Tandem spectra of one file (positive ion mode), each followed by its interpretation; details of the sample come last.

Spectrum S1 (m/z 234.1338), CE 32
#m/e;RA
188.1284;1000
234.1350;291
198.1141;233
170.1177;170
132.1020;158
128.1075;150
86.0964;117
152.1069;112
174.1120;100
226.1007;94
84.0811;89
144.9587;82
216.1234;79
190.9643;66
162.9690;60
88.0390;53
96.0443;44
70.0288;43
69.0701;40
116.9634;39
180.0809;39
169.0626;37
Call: C10H20NO5+; most likely C10H19NO5 as [M+H]+. No structure assigned. (p = 0.92). Eluted at 2.2 min.
Ranked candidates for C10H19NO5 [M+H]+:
16% CC(C)CC(NCC(O)CC(=O)O)C(=O)O (in silico)
11% CC(C)CC(NCCC(O)C(=O)O)C(=O)O
73% none of these
Assigned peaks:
234.1350 C10H20NO5+ (precursor)
216.1234 C10H18NO4+ (loss of H2O)
188.1284 C9H18NO3+ (loss of CH2O2)
174.1120 C8H16NO3+ (loss of C2H4O2)
170.1177 C9H16NO2+ (loss of CH2O2 + H2O)
152.1069 C9H14NO+ (loss of CH6O4)
132.1020 C6H14NO2+ (loss of C4H6O3)
128.1075 C7H14NO+ (loss of C3H6O4)
96.0443 C5H6NO+ (loss of C5H14O4)
88.0390 C3H6NO2+ (loss of C7H14O3)
86.0964 C5H12N+ (loss of C5H8O5)
84.0811 C5H10N+ (loss of C5H10O5)
70.0288 C3H4NO+ (loss of C7H16O4)

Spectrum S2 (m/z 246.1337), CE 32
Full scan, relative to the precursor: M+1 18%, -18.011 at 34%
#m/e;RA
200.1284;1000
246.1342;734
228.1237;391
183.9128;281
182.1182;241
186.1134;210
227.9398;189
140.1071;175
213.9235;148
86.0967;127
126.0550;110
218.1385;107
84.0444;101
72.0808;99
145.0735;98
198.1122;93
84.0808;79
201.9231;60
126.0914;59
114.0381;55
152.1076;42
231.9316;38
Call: Composition C11H20NO5+; not identified further. (p = 1.00). Eluted at 2.2 min.
Assigned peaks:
246.1342 C11H20NO5+ (precursor)
228.1237 C11H18NO4+ (loss of H2O)
218.1385 C10H20NO4+ (loss of CO)
200.1284 C10H18NO3+ (loss of CH2O2)
198.1122 C10H16NO3+ (loss of CH4O2)
186.1134 C9H16NO3+ (loss of C2H4O2)
182.1182 C10H16NO2+ (loss of CH2O2 + H2O)
152.1076 C9H14NO+ (loss of C2H6O4)
140.1071 C8H14NO+ (loss of C3H6O4)
126.0914 C7H12NO+ (loss of C4H8O4)
126.0550 C6H8NO2+ (loss of C5H12O3)
86.0967 C5H12N+ (loss of C6H8O5)
84.0808 C5H10N+ (loss of C6H10O5)
84.0444 C4H6NO+ (loss of C7H14O4)
72.0808 C4H10N+ (loss of C7H10O5)

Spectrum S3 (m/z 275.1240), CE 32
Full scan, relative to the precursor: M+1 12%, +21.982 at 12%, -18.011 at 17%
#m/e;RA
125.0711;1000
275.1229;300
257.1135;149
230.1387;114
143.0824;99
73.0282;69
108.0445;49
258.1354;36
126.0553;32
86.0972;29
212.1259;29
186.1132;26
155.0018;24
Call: C11H19N2O6+; most likely C11H18N2O6 as [M+H]+. No structure assigned. (p = 0.97). Eluted at 2.2 min.
Assigned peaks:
275.1229 C11H19N2O6+ (precursor)
257.1135 C11H17N2O5+ (loss of H2O)
143.0824 C6H11N2O2+ (loss of C5H8O4)
125.0711 C6H9N2O+ (loss of C5H10O5)
108.0445 C6H6NO+ (loss of C5H13NO5)
73.0282 C3H5O2+

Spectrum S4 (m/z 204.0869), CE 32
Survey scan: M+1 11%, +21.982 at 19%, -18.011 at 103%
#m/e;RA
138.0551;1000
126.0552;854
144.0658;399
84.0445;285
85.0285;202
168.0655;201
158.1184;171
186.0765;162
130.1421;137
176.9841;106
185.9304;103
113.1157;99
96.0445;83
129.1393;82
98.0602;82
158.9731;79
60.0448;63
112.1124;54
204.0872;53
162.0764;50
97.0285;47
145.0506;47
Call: Composition C8H14NO5+; not identified further. Possibly formed in the source. (p = 1.00). Eluted at 2.2 min.
Assigned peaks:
204.0872 C8H14NO5+ (precursor)
186.0765 C8H12NO4+ (loss of H2O)
168.0655 C8H10NO3+ (loss of 2 H2O)
162.0764 C6H12NO4+ (loss of C2H2O)
145.0506 C6H9O4+ (loss of C2H5NO)
144.0658 C6H10NO3+ (loss of C2H4O2)
138.0551 C7H8NO2+ (loss of CH6O3)
126.0552 C6H8NO2+ (loss of C2H6O3)
98.0602 C5H8NO+ (loss of C3H6O4)
97.0285 C5H5O2+ (loss of C3H9NO3)
96.0445 C5H6NO+ (loss of C3H8O4)
85.0285 C4H5O2+ (loss of C4H9NO3)
84.0445 C4H6NO+ (loss of C4H8O4)
60.0448 C2H6NO+ (loss of C6H8O4)

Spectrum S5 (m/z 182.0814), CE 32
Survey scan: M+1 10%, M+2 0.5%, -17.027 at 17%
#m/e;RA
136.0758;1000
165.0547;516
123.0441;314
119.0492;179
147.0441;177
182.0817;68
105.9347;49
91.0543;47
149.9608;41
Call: Tyrosine, C9H11NO3, [M+H]+, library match (level 2). SMILES NC(Cc1ccc(O)cc1)C(=O)O. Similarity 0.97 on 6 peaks. Eluted at 2.3 min.
Assigned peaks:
182.0817 C9H12NO3+ (precursor)
165.0547 C9H9O3+ (loss of NH3)
147.0441 C9H7O2+ (loss of H2O + NH3)
136.0758 C8H10NO+ (loss of CH2O2)
123.0441 C7H7O2+ (loss of C2H5NO)
119.0492 C8H7O+ (loss of CH5NO2)
91.0543 C7H7+ (loss of C2H5NO3)

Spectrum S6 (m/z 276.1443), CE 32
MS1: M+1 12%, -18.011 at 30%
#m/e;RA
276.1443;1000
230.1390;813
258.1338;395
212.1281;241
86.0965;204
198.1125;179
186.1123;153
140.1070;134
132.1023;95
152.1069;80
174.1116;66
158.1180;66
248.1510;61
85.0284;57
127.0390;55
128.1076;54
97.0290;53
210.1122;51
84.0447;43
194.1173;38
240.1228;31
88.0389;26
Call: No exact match. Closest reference: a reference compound, CC(C)CC(NC(C=O)C(O)C(O)C(O)CO)C(=O)O ([M+H]+ 294.1547), shifted by -18.0106 (-H2O). Ion formula C12H22NO6+. Probably water lost: an anhydro form, or an in-source dehydration ion of the same compound; the site is not known. The formula is firmer than the structure. Eluted at 2.3 min.
Assigned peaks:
276.1443 C12H22NO6+ (precursor)
258.1338 C12H20NO5+ (loss of H2O)
240.1228 C12H18NO4+ (loss of 2 H2O)
230.1390 C11H20NO4+ (loss of CH2O2)
212.1281 C11H18NO3+ (loss of CH2O2 + H2O)
210.1122 C11H16NO3+ (loss of CH6O3)
198.1125 C10H16NO3+ (loss of C2H6O3)
194.1173 C11H16NO2+ (loss of CH6O4)
186.1123 C9H16NO3+ (loss of C3H6O3)
158.1180 C8H16NO2+ (loss of C4H6O4)
152.1069 C9H14NO+ (loss of C3H8O5)
140.1070 C8H14NO+ (loss of C4H8O5)
132.1023 C6H14NO2+ (loss of C6H8O4)
128.1076 C7H14NO+ (loss of C5H8O5)
127.0390 C6H7O3+ (loss of C6H15NO3)
97.0290 C5H5O2+ (loss of C7H17NO4)
86.0965 C5H12N+ (loss of C7H10O6)
85.0284 C4H5O2+ (loss of C8H17NO4)
84.0447 C4H6NO+ (loss of C8H16O5)

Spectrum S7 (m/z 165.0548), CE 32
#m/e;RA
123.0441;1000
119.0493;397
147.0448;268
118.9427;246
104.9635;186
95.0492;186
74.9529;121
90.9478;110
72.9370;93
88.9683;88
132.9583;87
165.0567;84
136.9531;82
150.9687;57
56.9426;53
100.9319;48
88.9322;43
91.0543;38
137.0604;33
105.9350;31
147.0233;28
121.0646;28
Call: Composition C9H9O3+; not identified further. Possibly formed in the source. (p = 1.00). Eluted at 2.3 min.
Assigned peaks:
165.0567 C9H9O3+ (precursor)
147.0448 C9H7O2+ (loss of H2O)
123.0441 C7H7O2+ (loss of C2H2O)
119.0493 C8H7O+ (loss of CH2O2)
95.0492 C6H7O+ (loss of C3H2O2)

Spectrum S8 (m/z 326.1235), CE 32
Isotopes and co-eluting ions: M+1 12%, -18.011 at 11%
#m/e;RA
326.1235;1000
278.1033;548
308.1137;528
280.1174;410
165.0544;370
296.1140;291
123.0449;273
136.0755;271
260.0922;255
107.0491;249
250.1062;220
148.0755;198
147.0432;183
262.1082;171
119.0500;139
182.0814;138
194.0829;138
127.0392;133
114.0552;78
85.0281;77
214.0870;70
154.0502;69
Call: Composition C15H20NO7+; not identified further. (p = 1.00). Eluted at 2.3 min.
Assigned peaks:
326.1235 C15H20NO7+ (precursor)
308.1137 C15H18NO6+ (loss of H2O)
296.1140 C14H18NO6+ (loss of CH2O)
280.1174 C14H18NO5+ (loss of CH2O2)
278.1033 C14H16NO5+ (loss of CH4O2)
262.1082 C14H16NO4+ (loss of CH2O2 + H2O)
260.0922 C14H14NO4+ (loss of CH6O3)
214.0870 C13H12NO2+ (loss of C2H8O5)
182.0814 C9H12NO3+ (loss of C6H8O4)
165.0544 C9H9O3+ (loss of C6H11NO4)
154.0502 C7H8NO3+ (loss of C8H12O4)
148.0755 C9H10NO+ (loss of C6H10O6)
136.0755 C8H10NO+ (loss of C7H10O6)
127.0392 C6H7O3+ (loss of C9H13NO4)
123.0449 C7H7O2+
119.0500 C8H7O+
114.0552 C5H8NO2+
107.0491 C7H7O+
85.0281 C4H5O2+

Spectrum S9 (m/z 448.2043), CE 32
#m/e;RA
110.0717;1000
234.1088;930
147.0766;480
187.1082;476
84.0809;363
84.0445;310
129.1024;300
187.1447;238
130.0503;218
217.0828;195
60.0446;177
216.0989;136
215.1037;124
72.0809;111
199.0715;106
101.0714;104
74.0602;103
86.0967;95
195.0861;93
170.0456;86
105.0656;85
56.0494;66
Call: C17H30N5O9+; most likely C17H29N5O9 as [M+H]+. No structure assigned. (p = 0.98). Eluted at 2.3 min.
Ranked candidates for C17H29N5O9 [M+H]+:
15% CC(C)C(NC(=O)C(N)CC(=O)O)C(=O)NC(CO)C(=O)NC(CCC(N)=O)C(=O)O (in silico)
85% none of these
Assigned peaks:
234.1088 C8H16N3O5+
217.0828 C8H13N2O5+
216.0989 C8H14N3O4+
215.1037 C9H15N2O4+
199.0715 C8H11N2O4+
195.0861 C7H15O6+
187.1447 C9H19N2O2+
187.1082 C8H15N2O3+
147.0766 C5H11N2O3+
130.0503 C5H8NO3+
129.1024 C6H13N2O+
110.0717 C5H8N3+
105.0656 C3H9N2O2+
101.0714 C4H9N2O+
86.0967 C5H12N+
84.0809 C5H10N+
84.0445 C4H6NO+
74.0602 C3H8NO+
72.0809 C4H10N+
60.0446 C2H6NO+
56.0494 C3H6N+

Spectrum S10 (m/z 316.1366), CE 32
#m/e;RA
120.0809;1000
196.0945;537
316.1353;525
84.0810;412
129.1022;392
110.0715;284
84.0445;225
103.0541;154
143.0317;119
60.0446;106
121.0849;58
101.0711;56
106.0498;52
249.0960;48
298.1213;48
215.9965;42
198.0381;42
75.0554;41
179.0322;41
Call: Composition C12H23NNaO7+; not identified further. This ion alone may not settle the call. (p = 0.98). Eluted at 2.3 min.
Assigned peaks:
316.1353 C12H23NNaO7+ (precursor)
198.0381 C6H9NNaO5+ (loss of C6H14O2)
196.0945 C8H15NNaO3+ (loss of C4H8O4)
143.0317 C4H8NaO4+ (loss of C8H15NO3)
120.0809 C8H10N+ (loss of C4H13NaO7)
106.0498 C3H8NO3+
103.0541 C8H7+
84.0810 C5H10N+
84.0445 C4H6NO+
60.0446 C2H6NO+

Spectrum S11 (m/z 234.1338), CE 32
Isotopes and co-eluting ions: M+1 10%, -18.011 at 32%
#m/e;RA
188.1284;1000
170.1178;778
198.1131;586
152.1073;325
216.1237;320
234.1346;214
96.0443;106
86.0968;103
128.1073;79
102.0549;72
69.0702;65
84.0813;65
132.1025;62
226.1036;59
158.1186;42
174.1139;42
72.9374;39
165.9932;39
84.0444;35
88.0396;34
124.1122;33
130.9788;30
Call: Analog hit: a known compound | CC(CO)NC(CCC(=O)O)C(=O)O | [M+H]+ | delta +28.0313 | +C2H4. Formula C10H19NO5, [M+H]+. Treat the relationship as a lead only. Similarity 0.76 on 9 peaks. Eluted at 2.3 min.
Assigned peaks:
234.1346 C10H20NO5+ (precursor)
216.1237 C10H18NO4+ (loss of H2O)
198.1131 C10H16NO3+ (loss of 2 H2O)
188.1284 C9H18NO3+ (loss of CH2O2)
170.1178 C9H16NO2+ (loss of CH2O2 + H2O)
152.1073 C9H14NO+ (loss of CH6O4)
124.1122 C8H14N+ (loss of C2H6O5)
102.0549 C4H8NO2+ (loss of C6H12O3)
86.0968 C5H12N+ (loss of C5H8O5)
84.0444 C4H6NO+ (loss of C6H14O4)

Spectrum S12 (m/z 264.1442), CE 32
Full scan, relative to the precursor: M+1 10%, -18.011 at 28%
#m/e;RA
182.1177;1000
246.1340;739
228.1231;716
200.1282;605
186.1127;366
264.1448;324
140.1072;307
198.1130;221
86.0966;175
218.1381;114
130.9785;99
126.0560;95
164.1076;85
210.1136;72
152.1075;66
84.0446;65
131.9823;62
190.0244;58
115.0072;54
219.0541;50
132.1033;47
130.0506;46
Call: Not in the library, but it fragments like a known compound (CC(C)CC(NC(C=O)C(O)C(O)C(O)CO)C(=O)O) offset by -30.0106 = -CH2O. Formula C11H21NO6, [M+H]+. The link is tentative. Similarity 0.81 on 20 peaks. Eluted at 2.3 min.
Assigned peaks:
264.1448 C11H22NO6+ (precursor)
246.1340 C11H20NO5+ (loss of H2O)
228.1231 C11H18NO4+ (loss of 2 H2O)
218.1381 C10H20NO4+ (loss of CH2O2)
210.1136 C11H16NO3+ (loss of 3 H2O)
200.1282 C10H18NO3+ (loss of CH2O2 + H2O)
198.1130 C10H16NO3+ (loss of CH6O3)
186.1127 C9H16NO3+ (loss of C2H6O3)
182.1177 C10H16NO2+ (loss of CH6O4)
164.1076 C10H14NO+ (loss of CH8O5)
152.1075 C9H14NO+ (loss of C2H8O5)
140.1072 C8H14NO+ (loss of C3H8O5)
130.0506 C5H8NO3+ (loss of C6H14O3)
126.0560 C6H8NO2+ (loss of C5H14O4)
86.0966 C5H12N+ (loss of C6H10O6)
84.0446 C4H6NO+ (loss of C7H16O5)

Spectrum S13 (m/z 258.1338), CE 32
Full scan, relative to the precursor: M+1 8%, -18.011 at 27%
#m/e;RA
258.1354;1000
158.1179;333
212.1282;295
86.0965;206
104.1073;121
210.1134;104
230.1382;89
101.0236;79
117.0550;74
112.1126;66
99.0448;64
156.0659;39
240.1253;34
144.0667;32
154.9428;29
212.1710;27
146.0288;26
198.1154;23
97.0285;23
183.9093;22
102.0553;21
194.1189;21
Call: Composition C12H20NO5+; not identified further. (p = 0.96). Eluted at 2.3 min.
Assigned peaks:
258.1354 C12H20NO5+ (precursor)
230.1382 C11H20NO4+ (loss of CO)
212.1282 C11H18NO3+ (loss of CH2O2)
210.1134 C11H16NO3+ (loss of CH4O2)
158.1179 C8H16NO2+ (loss of C4H4O3)
156.0659 C7H10NO3+ (loss of C5H10O2)
144.0667 C6H10NO3+ (loss of C6H10O2)
117.0550 C5H9O3+ (loss of C7H11NO2)
112.1126 C7H14N+ (loss of C5H6O5)
104.1073 C5H14NO+ (loss of C7H6O4)
102.0553 C4H8NO2+ (loss of C8H12O3)
101.0236 C4H5O3+ (loss of C8H15NO2)
99.0448 C5H7O2+ (loss of C7H13NO3)
97.0285 C5H5O2+ (loss of C7H15NO3)
86.0965 C5H12N+ (loss of C7H8O5)

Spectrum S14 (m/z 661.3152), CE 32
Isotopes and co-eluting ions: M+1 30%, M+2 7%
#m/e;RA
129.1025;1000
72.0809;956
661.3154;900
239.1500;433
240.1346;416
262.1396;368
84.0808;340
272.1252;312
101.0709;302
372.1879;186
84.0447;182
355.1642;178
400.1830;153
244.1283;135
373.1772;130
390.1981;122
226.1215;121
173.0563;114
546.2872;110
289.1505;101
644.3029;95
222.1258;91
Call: C26H45N8O12+; most likely C26H44N8O12 as [M+H]+. No structure assigned. Likely class: Carboxylic acids and derivatives. (p = 0.97). Eluted at 2.3 min.
Ranked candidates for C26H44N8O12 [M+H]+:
11% CC(C)C(NC(=O)CNC(=O)C(N)CC(=O)O)C(=O)NC(CCC(N)=O)C(=O)NC(CCCCN)C(=O)NC(CC(=O)O)C(=O)O (in silico)
89% none of these
Assigned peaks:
661.3154 C26H45N8O12+ (precursor)
546.2872 C22H40N7O9+ (loss of C4H5NO3)
373.1772 C20H25N2O5+
289.1505 C11H21N4O5+
262.1396 C10H20N3O5+
244.1283 C8H16N6O3+•
240.1346 C11H18N3O3+
226.1215 C13H14N4+•
129.1025 C6H13N2O+
101.0709 C4H9N2O+
84.0808 C5H10N+
84.0447 C4H6NO+
72.0809 C4H10N+

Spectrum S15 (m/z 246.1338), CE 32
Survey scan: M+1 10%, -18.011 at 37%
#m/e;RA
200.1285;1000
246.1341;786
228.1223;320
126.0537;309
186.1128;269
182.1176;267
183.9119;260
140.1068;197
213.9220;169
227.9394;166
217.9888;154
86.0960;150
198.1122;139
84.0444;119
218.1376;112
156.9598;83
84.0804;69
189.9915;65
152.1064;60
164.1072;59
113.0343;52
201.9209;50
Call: Composition C11H20NO5+; not identified further. (p = 1.00). Eluted at 2.3 min.
Assigned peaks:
246.1341 C11H20NO5+ (precursor)
200.1285 C10H18NO3+ (loss of CH2O2)
198.1122 C10H16NO3+ (loss of CH4O2)
186.1128 C9H16NO3+ (loss of C2H4O2)
182.1176 C10H16NO2+ (loss of CH2O2 + H2O)
164.1072 C10H14NO+ (loss of CH6O4)
152.1064 C9H14NO+ (loss of C2H6O4)
140.1068 C8H14NO+ (loss of C3H6O4)
86.0960 C5H12N+ (loss of C6H8O5)
84.0804 C5H10N+ (loss of C6H10O5)
84.0444 C4H6NO+ (loss of C7H14O4)

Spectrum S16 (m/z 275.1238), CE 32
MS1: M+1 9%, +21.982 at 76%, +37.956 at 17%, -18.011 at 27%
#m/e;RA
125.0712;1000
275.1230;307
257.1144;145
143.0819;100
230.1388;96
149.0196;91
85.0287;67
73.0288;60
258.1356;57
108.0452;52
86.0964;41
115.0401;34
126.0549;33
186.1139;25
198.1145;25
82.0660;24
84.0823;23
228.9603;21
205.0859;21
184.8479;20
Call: C11H19N2O6+; most likely C11H18N2O6 as [M+H]+. No structure assigned. (p = 0.96). Eluted at 2.3 min.
Assigned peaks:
275.1230 C11H19N2O6+ (precursor)
257.1144 C11H17N2O5+ (loss of H2O)
149.0196 C3H5N2O5+ (loss of C8H14O)
143.0819 C6H11N2O2+ (loss of C5H8O4)
125.0712 C6H9N2O+ (loss of C5H10O5)
108.0452 C6H6NO+ (loss of C5H13NO5)
86.0964 C5H12N+ (loss of C6H7NO6)
85.0287 C4H5O2+ (loss of C7H14N2O4)
73.0288 C3H5O2+

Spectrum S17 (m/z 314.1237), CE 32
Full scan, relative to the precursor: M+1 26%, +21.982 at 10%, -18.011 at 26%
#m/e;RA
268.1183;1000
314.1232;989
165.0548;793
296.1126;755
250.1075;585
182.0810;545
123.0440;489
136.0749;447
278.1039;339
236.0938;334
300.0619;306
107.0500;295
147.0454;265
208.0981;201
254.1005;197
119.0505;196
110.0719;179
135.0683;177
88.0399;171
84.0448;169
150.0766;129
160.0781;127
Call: C14H20NO7+; most likely C14H19NO7 as [M+H]+. No structure assigned. (p = 0.98). Eluted at 2.3 min.
Ranked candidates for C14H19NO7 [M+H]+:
19% O=C(O)C(Cc1ccc(O)cc1)NCC(=O)C(O)C(O)CO (in silico)
3% O=C(O)C(Cc1ccc(O)cc1)NC(CC(O)CO)C(=O)O (in silico)
78% none of these
Assigned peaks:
314.1232 C14H20NO7+ (precursor)
296.1126 C14H18NO6+ (loss of H2O)
268.1183 C13H18NO5+ (loss of CH2O2)
250.1075 C13H16NO4+ (loss of CH2O2 + H2O)
182.0810 C9H12NO3+ (loss of C5H8O4)
165.0548 C9H9O3+ (loss of C5H11NO4)
150.0766 C5H12NO4+ (loss of C9H8O3)
136.0749 C8H10NO+ (loss of C6H10O6)
135.0683 C8H9NO+•
123.0440 C7H7O2+ (loss of C7H13NO5)
107.0500 C7H7O+
88.0399 C3H6NO2+
84.0448 C4H6NO+

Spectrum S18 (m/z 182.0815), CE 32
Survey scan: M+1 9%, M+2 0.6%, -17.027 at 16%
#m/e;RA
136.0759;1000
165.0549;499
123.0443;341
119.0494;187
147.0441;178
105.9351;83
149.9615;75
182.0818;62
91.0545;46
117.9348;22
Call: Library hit: Tyrosine; C9H11NO3; [M+H]+; NC(Cc1ccc(O)cc1)C(=O)O. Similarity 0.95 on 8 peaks. Possibly an in-source product of S17. Eluted at 2.3 min.
Assigned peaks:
182.0818 C9H12NO3+ (precursor)
165.0549 C9H9O3+ (loss of NH3)
147.0441 C9H7O2+ (loss of H2O + NH3)
136.0759 C8H10NO+ (loss of CH2O2)
123.0443 C7H7O2+ (loss of C2H5NO)
119.0494 C8H7O+ (loss of CH5NO2)
91.0545 C7H7+ (loss of C2H5NO3)

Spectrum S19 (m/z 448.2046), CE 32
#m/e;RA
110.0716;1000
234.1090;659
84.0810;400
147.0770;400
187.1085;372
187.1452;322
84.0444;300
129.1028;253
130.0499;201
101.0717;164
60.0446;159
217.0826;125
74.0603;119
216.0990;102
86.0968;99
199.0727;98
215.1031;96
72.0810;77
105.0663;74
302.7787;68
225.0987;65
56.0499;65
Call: C17H30N5O9+; most likely C17H29N5O9 as [M+H]+. No structure assigned. (p = 0.97). Eluted at 2.3 min.
Ranked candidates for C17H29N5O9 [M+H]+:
15% CC(C)C(NC(=O)C(N)CC(=O)O)C(=O)NC(CO)C(=O)NC(CCC(N)=O)C(=O)O (in silico)
85% none of these
Assigned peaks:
234.1090 C8H16N3O5+
225.0987 C9H13N4O3+
217.0826 C8H13N2O5+
216.0990 C8H14N3O4+
215.1031 C9H15N2O4+
187.1452 C9H19N2O2+
187.1085 C8H15N2O3+
147.0770 C5H11N2O3+
130.0499 C5H8NO3+
129.1028 C6H13N2O+
110.0716 C5H8N3+
105.0663 C3H9N2O2+
101.0717 C4H9N2O+
86.0968 C5H12N+
84.0810 C5H10N+
84.0444 C4H6NO+
74.0603 C3H8NO+
72.0810 C4H10N+
60.0446 C2H6NO+
56.0499 C3H6N+

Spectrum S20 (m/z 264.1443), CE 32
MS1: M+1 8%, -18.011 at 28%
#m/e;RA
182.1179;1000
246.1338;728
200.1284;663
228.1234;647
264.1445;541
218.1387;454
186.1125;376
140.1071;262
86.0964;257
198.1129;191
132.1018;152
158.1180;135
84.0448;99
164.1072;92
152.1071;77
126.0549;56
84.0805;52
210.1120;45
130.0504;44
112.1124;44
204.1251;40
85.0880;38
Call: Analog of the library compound (CC(C)CC(NC(C=O)C(O)C(O)C(O)CO)C(=O)O); mass difference -30.0106, -CH2O. That gives C11H21NO6 ([M+H]+). Treat the relationship as a lead only. Eluted at 2.4 min.
Assigned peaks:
264.1445 C11H22NO6+ (precursor)
246.1338 C11H20NO5+ (loss of H2O)
228.1234 C11H18NO4+ (loss of 2 H2O)
218.1387 C10H20NO4+ (loss of CH2O2)
210.1120 C11H16NO3+ (loss of 3 H2O)
200.1284 C10H18NO3+ (loss of CH2O2 + H2O)
198.1129 C10H16NO3+ (loss of CH6O3)
186.1125 C9H16NO3+ (loss of C2H6O3)
182.1179 C10H16NO2+ (loss of CH6O4)
164.1072 C10H14NO+ (loss of CH8O5)
158.1180 C8H16NO2+ (loss of C3H6O4)
152.1071 C9H14NO+ (loss of C2H8O5)
140.1071 C8H14NO+ (loss of C3H8O5)
132.1018 C6H14NO2+ (loss of C5H8O4)
130.0504 C5H8NO3+ (loss of C6H14O3)
126.0549 C6H8NO2+ (loss of C5H14O4)
112.1124 C7H14N+ (loss of C4H8O6)
86.0964 C5H12N+ (loss of C6H10O6)
84.0448 C4H6NO+ (loss of C7H16O5)

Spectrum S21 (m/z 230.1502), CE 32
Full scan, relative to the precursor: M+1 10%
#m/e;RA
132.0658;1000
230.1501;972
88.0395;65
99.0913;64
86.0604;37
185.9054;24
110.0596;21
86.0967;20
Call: Best formula C10H19N3O3 as [M+H]+; not identified further. Eluted at 2.4 min.
Assigned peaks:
230.1501 C10H20N3O3+ (precursor)
132.0658 C5H10NO3+ (loss of C5H10N2)
99.0913 C5H11N2+ (loss of C5H9NO3)
88.0395 C3H6NO2+ (loss of C7H14N2O)

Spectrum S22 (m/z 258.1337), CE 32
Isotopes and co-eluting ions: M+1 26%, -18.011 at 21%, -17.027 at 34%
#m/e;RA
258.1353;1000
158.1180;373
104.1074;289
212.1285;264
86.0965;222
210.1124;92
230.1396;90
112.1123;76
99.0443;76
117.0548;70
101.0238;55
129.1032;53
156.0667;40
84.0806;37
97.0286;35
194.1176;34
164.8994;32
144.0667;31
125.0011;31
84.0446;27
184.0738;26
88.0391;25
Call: Composition C12H20NO5+; not identified further. (p = 0.93). Eluted at 2.4 min.
Assigned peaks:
258.1353 C12H20NO5+ (precursor)
230.1396 C11H20NO4+ (loss of CO)
212.1285 C11H18NO3+ (loss of CH2O2)
210.1124 C11H16NO3+ (loss of CH4O2)
194.1176 C11H16NO2+ (loss of CH2O2 + H2O)
158.1180 C8H16NO2+ (loss of C4H4O3)
156.0667 C7H10NO3+ (loss of C5H10O2)
117.0548 C5H9O3+ (loss of C7H11NO2)
112.1123 C7H14N+ (loss of C5H6O5)
104.1074 C5H14NO+ (loss of C7H6O4)
101.0238 C4H5O3+ (loss of C8H15NO2)
99.0443 C5H7O2+ (loss of C7H13NO3)
97.0286 C5H5O2+ (loss of C7H15NO3)
88.0391 C3H6NO2+ (loss of C9H14O3)
86.0965 C5H12N+ (loss of C7H8O5)
84.0806 C5H10N+ (loss of C7H10O5)
84.0446 C4H6NO+ (loss of C8H14O4)

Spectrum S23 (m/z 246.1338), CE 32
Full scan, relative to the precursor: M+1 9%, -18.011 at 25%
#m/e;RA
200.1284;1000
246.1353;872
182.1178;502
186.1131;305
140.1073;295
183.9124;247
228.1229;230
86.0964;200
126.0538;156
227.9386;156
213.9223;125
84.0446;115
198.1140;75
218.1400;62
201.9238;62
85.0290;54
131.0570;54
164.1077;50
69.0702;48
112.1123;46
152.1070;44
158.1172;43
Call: Composition C11H20NO5+; not identified further. Likely class: Carboxylic acids and derivatives. (p = 0.99). Eluted at 2.4 min.
Assigned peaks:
246.1353 C11H20NO5+ (precursor)
228.1229 C11H18NO4+ (loss of H2O)
200.1284 C10H18NO3+ (loss of CH2O2)
186.1131 C9H16NO3+ (loss of C2H4O2)
182.1178 C10H16NO2+ (loss of CH2O2 + H2O)
164.1077 C10H14NO+ (loss of CH6O4)
158.1172 C8H16NO2+ (loss of C3H4O3)
152.1070 C9H14NO+ (loss of C2H6O4)
140.1073 C8H14NO+ (loss of C3H6O4)
112.1123 C7H14N+ (loss of C4H6O5)
86.0964 C5H12N+ (loss of C6H8O5)
85.0290 C4H5O2+ (loss of C7H15NO3)
84.0446 C4H6NO+ (loss of C7H14O4)
69.0702 C5H9+ (loss of C6H11NO5)

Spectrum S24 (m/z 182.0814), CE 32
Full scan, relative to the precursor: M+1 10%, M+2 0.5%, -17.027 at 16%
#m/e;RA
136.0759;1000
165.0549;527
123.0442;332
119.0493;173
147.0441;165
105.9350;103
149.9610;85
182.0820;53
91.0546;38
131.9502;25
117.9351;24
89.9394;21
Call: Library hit: Tyrosine; C9H11NO3; [M+H]+; NC(Cc1ccc(O)cc1)C(=O)O. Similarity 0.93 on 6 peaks. Eluted at 2.4 min.
Assigned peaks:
182.0820 C9H12NO3+ (precursor)
165.0549 C9H9O3+ (loss of NH3)
147.0441 C9H7O2+ (loss of H2O + NH3)
136.0759 C8H10NO+ (loss of CH2O2)
123.0442 C7H7O2+ (loss of C2H5NO)
119.0493 C8H7O+ (loss of CH5NO2)
91.0546 C7H7+ (loss of C2H5NO3)

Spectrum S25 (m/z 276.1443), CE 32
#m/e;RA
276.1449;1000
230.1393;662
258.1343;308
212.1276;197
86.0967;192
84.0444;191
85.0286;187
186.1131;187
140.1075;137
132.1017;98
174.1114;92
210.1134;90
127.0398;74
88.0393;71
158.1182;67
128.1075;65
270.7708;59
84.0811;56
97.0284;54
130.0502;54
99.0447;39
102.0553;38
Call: Composition C12H22NO6+; not identified further. (p = 1.00). Eluted at 2.4 min.
Assigned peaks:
276.1449 C12H22NO6+ (precursor)
258.1343 C12H20NO5+ (loss of H2O)
230.1393 C11H20NO4+ (loss of CH2O2)
212.1276 C11H18NO3+ (loss of CH2O2 + H2O)
210.1134 C11H16NO3+ (loss of CH6O3)
186.1131 C9H16NO3+ (loss of C3H6O3)
158.1182 C8H16NO2+ (loss of C4H6O4)
140.1075 C8H14NO+ (loss of C4H8O5)
132.1017 C6H14NO2+ (loss of C6H8O4)
130.0502 C5H8NO3+ (loss of C7H14O3)
128.1075 C7H14NO+ (loss of C5H8O5)
127.0398 C6H7O3+ (loss of C6H15NO3)
102.0553 C4H8NO2+ (loss of C8H14O4)
99.0447 C5H7O2+ (loss of C7H15NO4)
97.0284 C5H5O2+ (loss of C7H17NO4)
88.0393 C3H6NO2+ (loss of C9H16O4)
86.0967 C5H12N+ (loss of C7H10O6)
85.0286 C4H5O2+ (loss of C8H17NO4)
84.0811 C5H10N+ (loss of C7H12O6)
84.0444 C4H6NO+ (loss of C8H16O5)

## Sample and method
Species: Homo sapiens
Instrument: Thermo Q Exactive HF-X Orbitrap
Birth outcome: Live birth
Material: seminal plasma
Clinical group: low semen quality
Sample metadata: chromatography: Reversed phase; Acquity UPLC HSS T3 C18 (100 x 2.1mm, 1.8um); seminal quality: LSQ
Study: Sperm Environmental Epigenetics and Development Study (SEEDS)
